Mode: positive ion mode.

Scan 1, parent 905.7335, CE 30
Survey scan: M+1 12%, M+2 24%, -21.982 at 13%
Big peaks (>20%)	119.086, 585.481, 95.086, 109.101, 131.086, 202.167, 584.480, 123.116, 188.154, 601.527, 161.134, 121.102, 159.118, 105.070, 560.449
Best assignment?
Composition C57H97N2O6+; not identified further. Another ion of the same compound would help confirm this. tR 19.8 min.
Peaks:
  584.480 C41H62NO+
  131.086 C10H11+
  123.116 C9H15+
  121.102 C9H13+
  119.086 C9H11+
  109.101 C8H13+
  105.070 C8H9+
  95.086 C7H11+

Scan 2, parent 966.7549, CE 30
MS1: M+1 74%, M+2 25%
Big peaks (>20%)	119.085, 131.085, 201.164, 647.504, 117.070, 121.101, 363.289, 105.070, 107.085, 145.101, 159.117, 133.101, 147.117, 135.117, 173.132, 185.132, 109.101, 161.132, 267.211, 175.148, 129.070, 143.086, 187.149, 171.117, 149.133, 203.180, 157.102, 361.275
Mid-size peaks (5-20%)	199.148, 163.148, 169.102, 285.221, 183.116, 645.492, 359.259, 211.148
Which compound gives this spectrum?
Composition C63H100NO6+; not identified further. Class: Glycerolipids. tR 19.8 min.
Peaks:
  647.504 C43H67O4+
  363.289 C23H39O3+
  361.275 C26H35N+•
  285.221 C20H29O+
  211.148 C16H19+
  203.180 C15H23+
  201.164 C15H21+
  199.148 C15H19+
  185.132 C14H17+
  183.116 C14H15+
  175.148 C13H19+
  173.132 C13H17+
  171.117 C13H15+
  169.102 C13H13+
  163.148 C12H19+
  161.132 C12H17+
  159.117 C12H15+
  157.102 C12H13+
  149.133 C11H17+
  147.117 C11H15+
  145.101 C11H13+
  143.086 C11H11+
  135.117 C10H15+
  133.101 C10H13+
  131.085 C10H11+
  129.070 C10H9+
  121.101 C9H13+
  119.085 C9H11+
  117.070 C9H9+
  109.101 C8H13+
  107.085 C8H11+
  105.070 C8H9+

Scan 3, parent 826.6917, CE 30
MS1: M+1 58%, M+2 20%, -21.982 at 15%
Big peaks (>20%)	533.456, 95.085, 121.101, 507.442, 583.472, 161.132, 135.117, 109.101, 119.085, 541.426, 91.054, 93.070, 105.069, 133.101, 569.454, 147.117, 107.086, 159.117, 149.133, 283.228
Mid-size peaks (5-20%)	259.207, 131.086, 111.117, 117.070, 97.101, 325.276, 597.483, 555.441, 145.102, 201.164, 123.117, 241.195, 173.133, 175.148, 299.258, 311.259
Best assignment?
Composition C52H92NO6+; not identified further. Class: Glycerolipids. tR 19.7 min.
Peaks:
  583.472 C38H63O4+
  569.454 C37H61O4+
  555.441 C36H59O4+
  533.456 C34H61O4+
  507.442 C35H57NO+•
  325.276 C23H35N+•
  299.258 C18H35O3+
  241.195 C18H25+
  201.164 C15H21+
  175.148 C13H19+
  173.133 C13H17+
  161.132 C12H17+
  159.117 C12H15+
  149.133 C11H17+
  147.117 C11H15+
  145.102 C11H13+
  135.117 C10H15+
  133.101 C10H13+
  131.086 C10H11+
  123.117 C9H15+
  121.101 C9H13+
  119.085 C9H11+
  117.070 C9H9+
  111.117 C8H15+
  109.101 C8H13+
  107.086 C8H11+
  105.069 C8H9+
  97.101 C7H13+
  95.085 C7H11+
  93.070 C7H9+
  91.054 C7H7+

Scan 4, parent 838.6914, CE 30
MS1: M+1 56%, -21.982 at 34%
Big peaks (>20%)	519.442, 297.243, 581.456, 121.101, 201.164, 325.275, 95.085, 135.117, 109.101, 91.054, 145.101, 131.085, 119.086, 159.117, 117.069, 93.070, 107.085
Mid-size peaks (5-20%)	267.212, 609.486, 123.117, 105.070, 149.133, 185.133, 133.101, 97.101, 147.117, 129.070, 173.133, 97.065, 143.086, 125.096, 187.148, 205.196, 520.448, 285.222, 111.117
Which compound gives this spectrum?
Composition C53H92NO6+; not identified further. Class: Glycerolipids. tR 19.8 min.
Peaks:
  609.486 C40H65O4+
  581.456 C38H61O4+
  519.442 C36H57NO+•
  297.243 C18H33O3+
  205.196 C15H25+
  201.164 C15H21+
  187.148 C14H19+
  159.117 C12H15+
  149.133 C11H17+
  147.117 C11H15+
  145.101 C11H13+
  143.086 C11H11+
  135.117 C10H15+
  133.101 C10H13+
  131.085 C10H11+
  129.070 C10H9+
  125.096 C8H13O+
  123.117 C9H15+
  121.101 C9H13+
  119.086 C9H11+
  117.069 C9H9+
  111.117 C8H15+
  109.101 C8H13+
  107.085 C8H11+
  105.070 C8H9+
  97.101 C7H13+
  97.065 C6H9O+
  95.085 C7H11+
  93.070 C7H9+
  91.054 C7H7+

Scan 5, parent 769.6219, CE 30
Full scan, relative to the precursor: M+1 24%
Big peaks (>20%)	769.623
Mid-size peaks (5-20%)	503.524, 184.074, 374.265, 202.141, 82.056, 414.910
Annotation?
Formula only (level 4): ion C44H86N2O6P+; adduct uncertain. tR 19.8 min.

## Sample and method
Species: Caenorhabditis elegans
Acquired on: Thermo Orbitrap ID-X Tribrid
Method: positive mode lipidomics, C18
Medium: NGM plates with OP50, 51 mM NaCl
Material: whole worms (day 1 adults)
Time: day 1 adult
Genotype: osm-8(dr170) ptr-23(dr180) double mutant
Run details: sample source: C.Elegans tissue
Project: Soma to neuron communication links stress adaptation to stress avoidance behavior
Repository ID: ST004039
